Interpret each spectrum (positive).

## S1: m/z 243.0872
243.087 100.0 = precursor
218.093 1.1
217.080 2.1
216.077 15.0 = C11H10N3O2+ loss of HCN
201.086 0.5
200.082 3.2 = C11H10N3O+ loss of HNCO
198.066 1.7 = C11H8N3O+ loss of CH3NO
190.097 0.8
174.103 1.2
173.090 2.1
172.087 17.0 = C10H10N3+ loss of C2HNO2
86.096 0.7
Best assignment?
lumichrome, C12H10N4O2, [M+H]+, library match (level 2). SMILES Cc1cc2nc3nc(O)nc(O)c3nc2cc1C. (Organoheterocyclic compounds / Pteridines and derivatives). tR 169 s.

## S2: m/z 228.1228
183.121 14.0
182.118 100.0 = C10H16NO2+ loss of CH2O2
140.071 4.7 = C7H10NO2+ loss of C4H8O2
126.055 17.7 = C6H8NO2+ loss of C5H10O2
114.055 30.8 = C5H8NO2+ loss of C6H10O2
69.070 4.5 = C5H9+ loss of C6H9NO4
What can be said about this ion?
Likely formula C11H17NO4 ([M+H]+, ion C11H18NO4+). Class: Carboxylic acids and derivatives. (p = 0.99). tR 169 s.
Possible structures for C11H17NO4 [M+H]+ (probability): 2-(2,6-dioxopiperidin-1-yl)-4-methylpentanoic acid, CC(C)CC(C(=O)O)N1C(=O)CCCC1=O: 15%; 2-(2,6-dioxopiperidin-1-yl)-3-methylpentanoic acid, CCC(C)C(C(=O)O)N1C(=O)CCCC1=O: 14%; 2-(2,6-dioxopiperidin-1-yl)hexanoic acid, CCCCC(C(=O)O)N1C(=O)CCCC1=O: 8%; not listed: 63%

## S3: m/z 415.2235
415.222 43.9 = precursor
268.173 9.4
267.170 54.2 = C14H23N2O3+ loss of C9H8O2
251.147 13.0
250.143 74.9 = C14H20NO3+ loss of C9H11NO2
238.163 12.5
237.159 68.1 = C13H21N2O2+ loss of C10H10O3
221.136 17.6
220.133 100.0 = C13H18NO2+ loss of C10H13NO3
188.071 6.1 = C11H10NO2+
185.165 5.8 = C10H21N2O+
179.070 10.6 = C10H11O3+
149.060 10.7 = C9H9O2+
137.060 40.2 = C8H9O2+
107.049 24.7 = C7H7O+
86.096 18.2 = C5H12N+
72.081 92.0 = C4H10N+
70.065 13.5 = C4H8N+
Annotation?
Likely formula C23H30N2O5 ([M+H]+, ion C23H31N2O5+). Class: Phenols. (p = 0.99). tR 173 s.
Possible structures for C23H30N2O5 [M+H]+ (probability): COc1cc(CCC(=O)NCCCCNC(=O)CCc2ccc(O)cc2)ccc1O (in silico): 21%; not listed: 79%

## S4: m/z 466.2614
466.262 14.1 = precursor
448.252 12.9 = C25H38NO4S+ loss of H2O
341.247 7.9 = C23H33O2+ loss of C2H7NO3S
323.236 29.6 = C23H31O+ loss of C2H9NO4S
305.226 13.4 = C23H29+ loss of C2H11NO5S
295.241 8.8 = C22H31+ loss of C3H9NO5S
281.225 18.9 = C21H29+ loss of C4H11NO5S
230.113 11.9
211.145 15.1
161.132 12.4 = C12H17+
159.117 12.9 = C12H15+
147.117 8.1 = C11H15+
145.101 8.4 = C11H13+
126.022 100.0 = C2H8NO3S+
121.101 7.9 = C9H13+
119.086 8.0 = C9H11+
86.096 15.0 = C5H12N+
70.065 39.4 = C4H8N+
Which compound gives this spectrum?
Ion formula C25H40NO5S+; adduct and structure open. (p = 0.99). tR 174 s.

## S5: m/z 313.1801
313.179 100.0 = precursor
297.220 11.9
295.173 9.7
280.150 7.2
267.174 8.4 = C19H23O+ loss of CH2O2
252.150 17.4 = C18H20O+•
249.163 27.7 = C19H21+ loss of CH2O2 + H2O
234.144 13.3
209.132 13.1 = C16H17+ loss of C4H8O3
207.117 11.5 = C16H15+ loss of C4H10O3
171.117 7.3 = C13H15+ loss of C7H10O3
159.119 12.4
157.101 8.2 = C12H13+ loss of C8H12O3
145.102 10.0 = C11H13+ loss of C9H12O3
131.086 9.5 = C10H11+ loss of C10H14O3
119.086 17.9 = C9H11+ loss of C11H14O3
105.070 9.8 = C8H9+
93.070 7.9 = C7H9+
Annotation?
The ion is best explained as C20H25O3+. tR 174 s.

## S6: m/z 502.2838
467.266 6.3
466.262 19.3 = C25H40NO5S+ loss of 2 H2O
448.252 12.5 = C25H38NO4S+ loss of 3 H2O
341.247 11.9 = C23H33O2+ loss of C2H11NO5S
324.239 8.1
323.236 27.8 = C23H31O+ loss of C2H13NO6S
305.225 10.2 = C23H29+ loss of C2H15NO7S
295.241 6.4 = C22H31+
281.225 14.4
199.148 6.4 = C15H19+
161.132 8.9 = C12H17+
159.117 10.1 = C12H15+
147.117 6.2 = C11H15+
133.101 5.6 = C10H13+
126.022 100.0 = C2H8NO3S+
121.101 6.1 = C9H13+
109.101 6.4 = C8H13+
95.085 7.1 = C7H11+
What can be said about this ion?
Likely formula C25H43NO7S ([M+H]+, ion C25H44NO7S+). Class: Steroids and steroid derivatives. (p = 0.98). tR 175 s.
Possible structures for C25H43NO7S [M+H]+ (probability): CC(CC(=O)NCCS(=O)(=O)O)C1CCC2C3C(O)C(O)C4CC(O)CCC4(C)C3CCC12C (in silico): 13%; CC(CC(=O)NCCS(=O)(=O)O)C1CCC2C3C(O)CC4CC(O)CCC4(C)C3CC(O)C12C: 6%; CC12CCC(O)CC1CC(O)C1C2CCC2(C)C(C(CO)CC(=O)NCCS(=O)(=O)O)CCC12 (in silico): 3%; not listed: 78%

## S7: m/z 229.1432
229.143 83.4 = precursor
193.123 8.5 = C12H17O2+ loss of 2 H2O
175.112 21.3 = C12H15O+ loss of 3 H2O
166.131 7.1
165.127 42.5 = C11H17O+ loss of CH2O2 + H2O
157.101 18.1 = C12H13+ loss of H8O4
148.120 15.1
147.117 100.0 = C11H15+ loss of CH6O4
133.101 5.4 = C10H13+ loss of C2H8O4
123.117 18.9 = C9H15+ loss of C3H6O4
121.101 12.9 = C9H13+ loss of C3H8O4
119.086 15.6 = C9H11+ loss of C3H10O4
107.086 7.1 = C8H11+ loss of C4H10O4
105.070 15.8 = C8H9+ loss of C4H12O4
97.065 7.3 = C6H9O+ loss of C6H12O3
91.054 10.6 = C7H7+ loss of C5H14O4
81.070 24.4 = C6H9+ loss of C6H12O4
67.055 6.4 = C5H7+ loss of C7H14O4
Best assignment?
Ion formula C12H21O4+; adduct and structure open. (p = 1.00). tR 175 s.

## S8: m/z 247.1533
230.147 16.5
229.143 100.0 = C12H21O4+ loss of H2O
211.133 8.6 = C12H19O3+ loss of 2 H2O
193.123 14.3 = C12H17O2+ loss of 3 H2O
175.112 20.1 = C12H15O+ loss of H8O4
166.131 6.0
165.127 35.5 = C11H17O+ loss of CH6O4
157.101 14.7 = C12H13+ loss of H10O5
148.120 11.7
147.117 80.2 = C11H15+ loss of CH8O5
133.101 5.1 = C10H13+ loss of C2H10O5
123.117 14.0 = C9H15+ loss of C3H8O5
121.101 9.8 = C9H13+ loss of C3H10O5
119.086 11.1 = C9H11+ loss of C3H12O5
107.085 5.4 = C8H11+ loss of C4H12O5
105.070 11.5 = C8H9+ loss of C4H14O5
91.054 7.7 = C7H7+ loss of C5H16O5
81.070 16.2 = C6H9+ loss of C6H14O5
What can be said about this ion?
Likely formula C12H22O5 ([M+H]+, ion C12H23O5+). (p = 0.99). tR 176 s.
Possible structures for C12H22O5 [M+H]+ (probability): 3-hydroxydodecanedioic acid, O=C(O)CCCCCCCCC(O)CC(=O)O: 43%; 6-hydroxydodecanedioic acid, O=C(O)CCCCCC(O)CCCCC(=O)O: 8%; 5-hydroxydodecanedioic acid, O=C(O)CCCCCCC(O)CCCC(=O)O: 5%; not listed: 44%

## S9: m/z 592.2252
478.260 6.6
477.250 7.7
476.247 22.7
466.295 7.3
353.247 4.9 = C24H33O2+
352.235 6.3
351.232 22.7 = C24H31O2+
335.236 5.2 = C24H31O+
334.224 6.3
333.221 25.0 = C24H29O+
315.210 8.5 = C24H27+
227.143 7.7 = C16H19O+
210.136 17.8
209.132 100.0 = C16H17+
208.064 5.2 = C7H14NO4S+
199.148 5.8 = C15H19+
126.022 28.6 = C2H8NO3S+
119.086 6.3 = C9H11+
Identity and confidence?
Ion formula C26H42NO10S2+; adduct and structure open. (p = 0.90). tR 176 s.

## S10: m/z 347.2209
347.221 27.2 = precursor
330.214 29.1
329.210 100.0 = C21H29O3+ loss of H2O
312.203 19.0
311.199 76.0 = C21H27O2+ loss of 2 H2O
283.205 17.1
265.194 27.0 = C20H25+ loss of CH6O4
251.179 19.8 = C19H23+ loss of C2H8O4
173.132 20.3 = C13H17+ loss of C8H14O4
171.117 16.1 = C13H15+ loss of C8H16O4
161.132 25.5 = C12H17+ loss of C9H14O4
159.117 49.6 = C12H15+ loss of C9H16O4
157.101 18.9 = C12H13+ loss of C9H18O4
147.117 25.1 = C11H15+
145.101 32.2 = C11H13+
133.101 16.7 = C10H13+
107.086 22.7 = C8H11+
81.070 23.9 = C6H9+
What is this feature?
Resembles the [M+H]+ spectrum of Digitoxigenin (CC12CCC(O)CC1CCC1C2CCC2(C)C(C3=CC(=O)OC3)CCC12O, m/z 375.2530); the precursor differs by -C2H4. Ion C21H31O4+, neutral C21H30O4. The scaffold is a hypothesis. tR 176 s.

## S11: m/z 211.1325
175.112 26.1 = C12H15O+ loss of 2 H2O
165.127 25.0 = C11H17O+ loss of CH2O2
157.101 27.0 = C12H13+ loss of 3 H2O
148.120 15.2
147.117 100.0 = C11H15+ loss of CH2O2 + H2O
133.101 12.1 = C10H13+ loss of C2H6O3
123.117 31.6 = C9H15+ loss of C3H4O3
121.101 25.4 = C9H13+ loss of C3H6O3
119.086 37.8 = C9H11+ loss of C3H8O3
107.085 13.8 = C8H11+ loss of C4H8O3
105.070 32.2 = C8H9+ loss of C4H10O3
97.065 16.5 = C6H9O+ loss of C6H10O2
93.070 10.6 = C7H9+ loss of C5H10O3
91.054 24.1 = C7H7+ loss of C5H12O3
81.070 55.1 = C6H9+ loss of C6H10O3
79.054 10.7 = C6H7+ loss of C6H12O3
69.070 11.7 = C5H9+ loss of C7H10O3
67.054 18.3 = C5H7+ loss of C7H12O3
What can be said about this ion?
Ion formula C12H19O3+; adduct and structure open. May be an in-source fragment. (p = 1.00). tR 177 s.

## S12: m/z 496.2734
479.265 6.8
478.262 18.6 = C26H40NO5S+ loss of H2O
462.267 9.7
460.252 13.3 = C26H38NO4S+ loss of 2 H2O
353.247 17.9 = C24H33O2+ loss of C2H9NO4S
337.252 10.5 = C24H33O+ loss of C2H9NO5S
336.240 11.7
335.236 38.3 = C24H31O+ loss of C2H11NO5S
317.226 9.1 = C24H29+ loss of C2H13NO6S
235.148 6.7 = C18H19+
229.158 9.0 = C16H21O+
227.143 10.1 = C16H19O+
225.164 6.9 = C17H21+
209.132 8.1 = C16H17+
208.064 27.2 = C7H14NO4S+
199.148 8.3 = C15H19+
159.117 8.2 = C12H15+
126.022 100.0 = C2H8NO3S+
Annotation?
Ion formula C26H42NO6S+; adduct and structure open. Class: Steroids and steroid derivatives. (p = 1.00). tR 178 s.

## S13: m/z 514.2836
479.265 16.4
478.262 43.6 = C26H40NO5S+ loss of 2 H2O
461.255 13.9
460.251 35.1 = C26H38NO4S+ loss of 3 H2O
353.247 19.6 = C24H33O2+ loss of C2H11NO5S
336.239 28.8
335.236 99.0 = C24H31O+ loss of C2H13NO6S
317.225 29.6 = C24H29+ loss of C2H15NO7S
253.158 20.7 = C18H21O+
235.148 20.6 = C18H19+
229.158 8.6 = C16H21O+
227.143 22.0 = C16H19O+
209.132 14.4 = C16H17+
208.064 31.8 = C7H14NO4S+
199.148 14.4 = C15H19+
159.117 10.1 = C12H15+
157.101 10.1 = C12H13+
126.022 100.0 = C2H8NO3S+
Identity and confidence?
Ion formula C26H44NO7S+; adduct and structure open. (p = 1.00). tR 179 s.

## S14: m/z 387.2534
387.253 26.5 = precursor
371.257 14.7
369.242 32.3 = C24H33O3+ loss of H2O
353.246 17.0
351.231 35.1 = C24H31O2+ loss of 2 H2O
271.205 29.4 = C19H27O+ loss of C5H8O3
270.194 26.7
269.189 92.7 = C19H25O+ loss of C5H10O3
253.194 24.7 = C19H25+ loss of C5H10O4
252.185 19.5
251.179 52.6 = C19H23+ loss of C5H12O4
241.195 19.0 = C18H25+ loss of C6H10O4
166.094 51.2
165.091 100.0 = C10H13O2+
161.096 20.1 = C11H13O+
145.101 14.4 = C11H13+
107.085 15.9 = C8H11+
95.085 14.7 = C7H11+
Which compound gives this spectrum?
Best ion formula, uncertain: C24H35O4+. (p = 0.78). tR 179 s.

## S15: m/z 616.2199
538.269 5.5
537.269 20.9
536.265 60.2 = C26H43NNaO7S+ loss of SO3
519.258 5.8
518.254 15.7 = C26H41NNaO6S+ loss of H2O4S
500.244 6.3
482.227 3.3
412.254 16.2
411.250 58.0 = C24H36NaO4+
394.243 14.2
393.240 51.7
375.229 6.6
148.004 100.0
126.022 3.7
86.097 3.9
Identity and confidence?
Likely formula C26H43NO10S2 ([M+Na]+, ion C26H43NNaO10S2+). Class: Steroids and steroid derivatives. (p = 0.99). tR 180 s.
Possible structures for C26H43NO10S2 [M+Na]+ (probability): CC(CCC(=O)NCCS(=O)(=O)O)C1CCC2C3C(=O)CC4CC(OS(=O)(=O)O)CCC4(C)C3CC(O)C12C (in silico): 7%; CC(CCC(=O)NCCS(=O)(=O)O)C1CCC2C3C(OS(=O)(=O)O)CC4CC(=O)CCC4(C)C3CC(O)C12C (in silico): 4%; not listed: 89%

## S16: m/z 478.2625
478.263 27.2 = precursor
462.267 7.6
460.251 17.7 = C26H38NO4S+ loss of H2O
353.247 13.7 = C24H33O2+ loss of C2H7NO3S
337.251 7.5 = C24H33O+ loss of C2H7NO4S
336.240 14.9
335.236 57.2 = C24H31O+ loss of C2H9NO4S
317.225 14.5 = C24H29+ loss of C2H11NO5S
253.159 7.9 = C18H21O+
235.148 8.5 = C18H19+
227.143 13.9 = C16H19O+
209.133 7.6 = C16H17+
208.064 31.8 = C7H14NO4S+
199.148 8.4 = C15H19+
197.133 6.5 = C15H17+
159.117 8.7 = C12H15+
157.101 6.0 = C12H13+
126.022 100.0 = C2H8NO3S+
Which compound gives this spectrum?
Ion formula C26H40NO5S+; adduct and structure open. (p = 1.00). tR 180 s.

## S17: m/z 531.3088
514.282 13.7 = C26H44NO7S+ loss of NH3
496.272 10.4 = C26H42NO6S+ loss of H2O + NH3
479.265 23.6
478.262 73.8 = C26H40NO5S+ loss of 2 H2O + NH3
462.265 8.3
461.255 18.7
460.252 52.8 = C26H38NO4S+ loss of H9NO3
353.247 18.7
336.240 26.5
335.236 100.0
317.226 24.8
253.158 18.5
235.148 15.1
227.143 20.3 = C16H19O+
209.133 11.8
208.064 36.1 = C7H14NO4S+
199.148 9.4 = C15H19+
126.022 76.6 = C2H8NO3S+
What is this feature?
Likely formula C26H43NO7S ([M+NH4]+, ion C26H47N2O7S+). (p = 0.96). tR 182 s.
Possible structures for C26H43NO7S [M+NH4]+ (probability): 7-oxo-taurodeoxycholate, CC(CCC(=O)NCCS(=O)(=O)O)C1CCC2C3C(=O)CC4CC(O)CCC4(C)C3CC(O)C12C: 44%; not listed: 56%

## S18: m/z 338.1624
321.157 7.9
321.124 9.2
320.152 41.2 = C14H26NO5S+ loss of H2O
303.144 17.3
302.141 100.0 = C14H24NO4S+ loss of 2 H2O
274.147 14.2 = C13H24NO3S+ loss of CH2O2 + H2O
212.165 12.8 = C12H22NO2+ loss of C2H6O4S
209.132 11.5
166.159 11.9 = C11H20N+ loss of C3H8O6S
149.133 15.8 = C11H17+ loss of C3H11NO6S
126.022 76.2 = C2H8NO3S+
124.077 6.1
121.101 6.2 = C9H13+
107.087 7.0 = C8H11+
95.085 10.1 = C7H11+
93.070 7.4 = C7H9+
83.086 7.7 = C6H11+
81.070 10.5 = C6H9+
What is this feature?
Likely formula C14H27NO6S ([M+H]+, ion C14H28NO6S+). (p = 0.91). tR 183 s.
Possible structures for C14H27NO6S [M+H]+ (probability): O=C(O)CCCCCCCCCCC(=O)NCCS(=O)(=O)O (in silico): 18%; not listed: 82%

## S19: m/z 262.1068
227.128 9.2
217.105 17.2
216.102 100.0 = C13H14NO2+ loss of CH2O2
198.091 3.9
191.107 5.9 = C12H15O2+ loss of C2HNO2
181.122 4.8
174.091 4.9 = C11H12NO+ loss of C3H4O3
173.083 3.6
163.112 3.4
156.081 5.6 = C11H10N+ loss of C3H6O4
111.044 3.3
91.054 10.9 = C7H7+ loss of C7H9NO4
Best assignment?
Likely formula C14H15NO4 ([M+H]+, ion C14H16NO4+). (p = 0.97). tR 184 s.

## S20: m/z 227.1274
227.131 13.6
191.107 42.6 = C12H15O2+ loss of 2 H2O
182.127 11.4
181.122 69.0 = C11H17O2+ loss of CH2O2
173.096 15.4 = C12H13O+ loss of 3 H2O
163.112 73.7 = C11H15O+ loss of CH2O2 + H2O
153.127 48.8 = C10H17O+ loss of C2H2O3
145.101 23.4 = C11H13+ loss of CH6O4
135.117 30.9 = C10H15+ loss of C2H4O4
121.101 19.7 = C9H13+ loss of C3H6O4
111.081 31.8 = C7H11O+ loss of C5H8O3
111.044 100.0 = C6H7O2+ loss of C6H12O2
109.101 15.9 = C8H13+ loss of C4H6O4
107.085 11.2 = C8H11+ loss of C4H8O4
93.070 16.1 = C7H9+ loss of C5H10O4
83.049 27.1 = C5H7O+ loss of C7H12O3
81.070 14.3 = C6H9+ loss of C6H10O4
67.055 21.3 = C5H7+ loss of C7H12O4
Identity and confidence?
Ion formula C12H19O4+; adduct and structure open. (p = 1.00). tR 186 s.

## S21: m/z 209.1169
191.107 23.4 = C12H15O2+ loss of H2O
181.125 20.5
163.112 40.4 = C11H15O+ loss of CH2O2
153.127 42.3 = C10H17O+ loss of C2O2
145.101 18.9 = C11H13+ loss of CH2O2 + H2O
135.117 26.9 = C10H15+ loss of C2H2O3
131.086 10.8 = C10H11+ loss of C2H6O3
121.101 14.4 = C9H13+ loss of C3H4O3
111.080 40.1 = C7H11O+ loss of C5H6O2
111.044 100.0 = C6H7O2+ loss of C6H10O
107.085 18.1 = C8H11+ loss of C4H6O3
97.065 11.6 = C6H9O+ loss of C6H8O2
93.070 30.2 = C7H9+ loss of C5H8O3
83.049 51.4 = C5H7O+ loss of C7H10O2
81.070 16.3 = C6H9+ loss of C6H8O3
79.054 11.4 = C6H7+ loss of C6H10O3
67.055 27.1 = C5H7+ loss of C7H10O3
55.018 16.7 = C3H3O+ loss of C9H14O2
Which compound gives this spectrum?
Ion formula C12H17O3+; adduct and structure open. (p = 1.00). tR 186 s.

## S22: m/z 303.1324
303.133 19.2 = precursor
286.126 3.6
285.122 19.4 = C16H17N2O3+ loss of H2O
259.143 4.2 = C15H19N2O2+ loss of CO2
258.132 18.8
257.128 100.0 = C15H17N2O2+ loss of CH2O2
243.112 4.9 = C14H15N2O2+ loss of C2H4O2
229.133 17.5 = C14H17N2O+ loss of C2H2O3
181.105 5.6
180.102 49.4 = C10H14NO2+ loss of C6H5NO2
126.022 6.4
124.076 12.5 = C7H10NO+ loss of C9H9NO3
What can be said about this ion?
Likely formula C16H18N2O4 ([M+H]+, ion C16H19N2O4+). (p = 0.92). tR 186 s.
Possible structures for C16H18N2O4 [M+H]+ (probability): C=CC1=C(C)C(=CC2=C(C)C(CCC(=O)O)C(=O)N2)NC1=O: 17%; not listed: 83%

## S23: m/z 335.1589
304.136 12.7
303.133 54.9 = C16H19N2O4+ loss of CH4O
286.126 9.0
285.122 43.8 = C16H17N2O3+ loss of CH6O2
259.144 5.5 = C15H19N2O2+ loss of C2H4O3
258.131 19.1
257.128 100.0 = C15H17N2O2+ loss of C2H6O3
243.112 7.3 = C14H15N2O2+ loss of C3H8O3
229.133 8.4 = C14H17N2O+ loss of C3H6O4
210.113 3.6
209.133 4.6 = C16H17+ loss of CH6N2O5
166.086 4.6 = C9H12NO2+ loss of C8H11NO3
130.065 3.8
126.022 3.3
Identity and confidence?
Likely formula C17H22N2O5 ([M+H]+, ion C17H23N2O5+). (p = 0.98). tR 187 s.

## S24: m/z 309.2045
292.197 27.0
291.195 100.0 = C18H27O3+ loss of H2O
231.174 23.5
207.101 29.1
161.096 26.0 = C11H13O+ loss of C7H16O3
147.081 69.1 = C10H11O+ loss of C8H18O3
135.081 20.3 = C9H11O+ loss of C9H18O3
133.101 21.0 = C10H13+ loss of C8H16O4
119.086 24.0 = C9H11+ loss of C9H18O4
107.086 21.0 = C8H11+
105.070 22.7 = C8H9+
95.085 35.5 = C7H11+
93.070 26.9 = C7H9+
91.054 20.8 = C7H7+
83.086 29.9 = C6H11+
81.070 30.9 = C6H9+
69.070 33.4 = C5H9+
67.055 22.4 = C5H7+
Identity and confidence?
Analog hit: FA 18:2;O3 | [M+H-2H2O]+ | delta +15.9949 | +O. That gives C18H29O4+. Treat the relationship as a lead only. tR 187 s.

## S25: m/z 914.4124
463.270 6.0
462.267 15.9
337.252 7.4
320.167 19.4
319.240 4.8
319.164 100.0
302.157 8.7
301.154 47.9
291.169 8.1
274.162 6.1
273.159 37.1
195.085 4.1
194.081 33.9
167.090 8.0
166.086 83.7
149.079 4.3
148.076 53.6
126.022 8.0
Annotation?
Unknown. tR 189 s.

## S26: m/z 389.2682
371.258 28.6 = C24H35O3+ loss of H2O
354.250 16.2
353.247 54.2 = C24H33O2+ loss of 2 H2O
335.236 15.1 = C24H31O+ loss of 3 H2O
247.169 17.5 = C16H23O2+ loss of C8H14O2
211.148 11.6 = C16H19+ loss of C8H18O4
167.034 11.0 = C8H7O4+
159.117 16.9 = C12H15+
157.101 9.9 = C12H13+
149.023 100.0 = C8H5O3+
147.117 12.9 = C11H15+
145.101 13.2 = C11H13+
121.101 10.4 = C9H13+
107.086 10.6 = C8H11+
95.085 18.4 = C7H11+
81.070 13.5 = C6H9+
71.086 16.0 = C5H11+
57.070 11.2 = C4H9+
What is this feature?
Ion formula C24H37O4+; adduct and structure open. (p = 1.00). tR 190 s.

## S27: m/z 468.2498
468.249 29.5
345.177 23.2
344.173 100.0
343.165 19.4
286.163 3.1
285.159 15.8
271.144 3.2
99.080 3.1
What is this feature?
No annotation. tR 190 s.

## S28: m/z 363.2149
363.216 32.6 = precursor
346.215 17.7 = C21H30O4+•
345.206 62.1 = C21H29O4+ loss of H2O
194.081 8.7
193.122 31.3 = C12H17O2+ loss of C9H14O3
176.115 13.0
175.112 100.0 = C12H15O+ loss of C9H16O4
166.086 17.6
148.076 14.9
147.117 31.5 = C11H15+
133.101 8.9 = C10H13+
126.022 9.4
119.086 9.9 = C9H11+
105.070 14.8 = C8H9+
95.085 8.7 = C7H11+
93.070 8.4 = C7H9+
91.054 8.7 = C7H7+
81.070 13.0 = C6H9+
What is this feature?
Ion formula C21H31O5+; adduct and structure open. (p = 1.00). tR 191 s.

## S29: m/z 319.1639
303.168 4.8
301.153 13.7 = C17H21N2O3+ loss of H2O
275.175 5.1 = C16H23N2O2+ loss of CO2
274.163 4.3
273.159 22.7 = C16H21N2O2+ loss of CH2O2
196.097 5.1 = C10H14NO3+ loss of C7H9NO
195.085 6.9
194.081 55.0 = C10H12NO3+ loss of C7H11NO
178.086 11.2 = C10H12NO2+ loss of C7H11NO2
168.102 15.4 = C9H14NO2+ loss of C8H9NO2
167.090 10.9
166.086 100.0 = C9H12NO2+ loss of C8H11NO2
150.091 13.6 = C9H12NO+ loss of C8H11NO3
149.079 8.6
148.076 79.6 = C9H10NO+ loss of C8H13NO3
126.091 7.6 = C7H12NO+ loss of C10H11NO3
124.076 6.2 = C7H10NO+ loss of C10H13NO3
108.081 9.2 = C7H10N+
Best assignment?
Likely formula C17H22N2O4 ([M+H]+, ion C17H23N2O4+). (p = 0.94). tR 192 s.

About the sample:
Species: Mus musculus
Mass spectrometer: Q-Exactive
Preparation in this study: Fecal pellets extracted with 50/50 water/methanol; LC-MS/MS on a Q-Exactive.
Material: feces
Setting: In chamber
Dose: 4 weeks
Latitude and longitude as deposited: 32.84 N, 117.26 W
Cage: 9
Time: collection 8
Medium: high-fat diet
Extract: 50/50 water/methanol
Genotype: LDLR knockout
Treatment: intermittent hypoxia (IHH)
Project: Mouse Fecal Metabolites
Repository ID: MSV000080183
